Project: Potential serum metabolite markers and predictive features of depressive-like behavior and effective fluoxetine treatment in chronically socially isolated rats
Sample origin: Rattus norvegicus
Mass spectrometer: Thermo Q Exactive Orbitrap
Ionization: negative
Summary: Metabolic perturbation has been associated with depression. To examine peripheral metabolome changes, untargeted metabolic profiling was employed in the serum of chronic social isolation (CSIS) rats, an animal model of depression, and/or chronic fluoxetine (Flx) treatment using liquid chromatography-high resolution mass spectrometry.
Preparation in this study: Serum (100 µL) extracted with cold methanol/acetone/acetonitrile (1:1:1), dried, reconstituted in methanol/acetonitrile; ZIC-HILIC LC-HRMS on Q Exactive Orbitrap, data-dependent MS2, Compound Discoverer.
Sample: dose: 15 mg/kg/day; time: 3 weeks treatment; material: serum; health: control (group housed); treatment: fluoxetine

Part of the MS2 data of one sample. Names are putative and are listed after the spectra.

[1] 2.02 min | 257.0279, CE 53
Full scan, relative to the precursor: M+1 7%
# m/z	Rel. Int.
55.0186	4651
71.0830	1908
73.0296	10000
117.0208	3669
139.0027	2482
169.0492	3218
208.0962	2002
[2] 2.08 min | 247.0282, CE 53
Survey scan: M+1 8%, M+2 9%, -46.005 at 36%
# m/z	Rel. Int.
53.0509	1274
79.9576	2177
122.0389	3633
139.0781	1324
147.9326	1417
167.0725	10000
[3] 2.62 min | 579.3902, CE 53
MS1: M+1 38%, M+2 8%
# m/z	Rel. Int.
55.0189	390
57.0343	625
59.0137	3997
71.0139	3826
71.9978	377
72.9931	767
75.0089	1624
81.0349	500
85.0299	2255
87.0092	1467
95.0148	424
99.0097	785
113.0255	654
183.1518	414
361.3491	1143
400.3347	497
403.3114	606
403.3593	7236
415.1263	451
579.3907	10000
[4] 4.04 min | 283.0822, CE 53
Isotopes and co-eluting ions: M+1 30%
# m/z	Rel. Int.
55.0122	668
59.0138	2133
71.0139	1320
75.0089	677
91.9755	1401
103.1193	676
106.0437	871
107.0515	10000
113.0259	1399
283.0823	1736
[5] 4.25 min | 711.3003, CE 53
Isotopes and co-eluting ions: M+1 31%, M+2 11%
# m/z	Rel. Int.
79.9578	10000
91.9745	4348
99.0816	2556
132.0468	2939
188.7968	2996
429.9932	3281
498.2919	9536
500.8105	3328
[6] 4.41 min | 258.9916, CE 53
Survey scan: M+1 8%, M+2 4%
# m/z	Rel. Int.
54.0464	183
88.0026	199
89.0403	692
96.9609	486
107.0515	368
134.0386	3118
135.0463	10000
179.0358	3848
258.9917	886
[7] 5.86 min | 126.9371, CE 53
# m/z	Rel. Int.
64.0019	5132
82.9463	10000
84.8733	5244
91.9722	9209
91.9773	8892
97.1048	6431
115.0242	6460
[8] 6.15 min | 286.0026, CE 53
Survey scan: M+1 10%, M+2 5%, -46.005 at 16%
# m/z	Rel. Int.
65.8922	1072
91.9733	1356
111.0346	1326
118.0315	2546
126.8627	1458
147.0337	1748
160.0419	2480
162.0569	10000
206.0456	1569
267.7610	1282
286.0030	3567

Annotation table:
1 (257.0279): The ion is C8H10NaO8-. Another ion of the same compound would help confirm this.
Peaks:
- 55.0186: C3H3O-
- 73.0296: C3H5O2-
- 139.0027: C4H4NaO4-
- 169.0492: C6H10NaO4- (C2O4 lost)
2 (247.0282): The ion is C9H11O6S-. Likely class: Organic sulfuric acids and derivatives.
Peaks:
- 167.0725: C9H11O3- (SO3 lost)
3 (579.3902): Ion C33H55O8-, likely [M-H]- of C33H56O8; structure open.
Ranked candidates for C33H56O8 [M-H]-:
- CCCCCCCCCCCCCCCCCCCCCc1cc(O)cc(OC2OC(C(=O)O)C(O)C(O)C2O)c1 (in silico), p=0.19
- something else, p=0.81
Peaks:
- 55.0189: C3H3O-
- 57.0343: C3H5O-
- 59.0137: C2H3O2-
- 71.0139: C3H3O2-
- 72.9931: C2HO3-
- 75.0089: C2H3O3-
- 81.0349: C5H5O-
- 85.0299: C4H5O2-
- 87.0092: C3H3O3-
- 95.0148: C5H3O2-
- 99.0097: C4H3O3-
- 113.0255: C5H5O3-
- 361.3491: C25H45O-
- 403.3593: C27H47O2-
- 579.3907: precursor
4 (283.0822): Ion C13H15O7-, likely [M-H]- of C13H16O7; structure open.
Peaks:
- 59.0138: C2H3O2-
- 71.0139: C3H3O2-
- 75.0089: C2H3O3-
- 107.0515: C7H7O-
- 283.0823: precursor
5 (711.3003): Ion C33H41F2N10O4S-; neutral C33H42F2N10O4S, RDBE 17; structure open.
Peaks:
- 99.0816: C6H11O-
6 (258.9916): Ion C9H7O7S-, likely [M-H]- of C9H8O7S; structure open. Likely class: Cinnamic acids and derivatives.
Ranked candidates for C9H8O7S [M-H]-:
- caffeic acid 3-sulfate, O=C(O)C=Cc1ccc(O)c(OS(=O)(=O)O)c1, p=0.12
- Caffeic acid 4-O-sulfate, O=C(O)C=Cc1ccc(OS(=O)(=O)O)c(O)c1, p=0.11
- something else, p=0.77
Peaks:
- 89.0403: C7H5-
- 96.9609: HO4S-
- 134.0386: C8H6O2-•
- 135.0463: C8H7O2-
- 179.0358: C9H7O4- (SO3 lost)
- 258.9917: precursor
7 (126.9371): No annotation.
8 (286.0026): The ion is C10H8NO7S-.
Peaks:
- 147.0337: C8H5NO2-•
- 160.0419: C9H6NO2-
- 162.0569: C9H8NO2-
- 206.0456: C10H8NO4- (SO3 lost)
- 286.0030: precursor
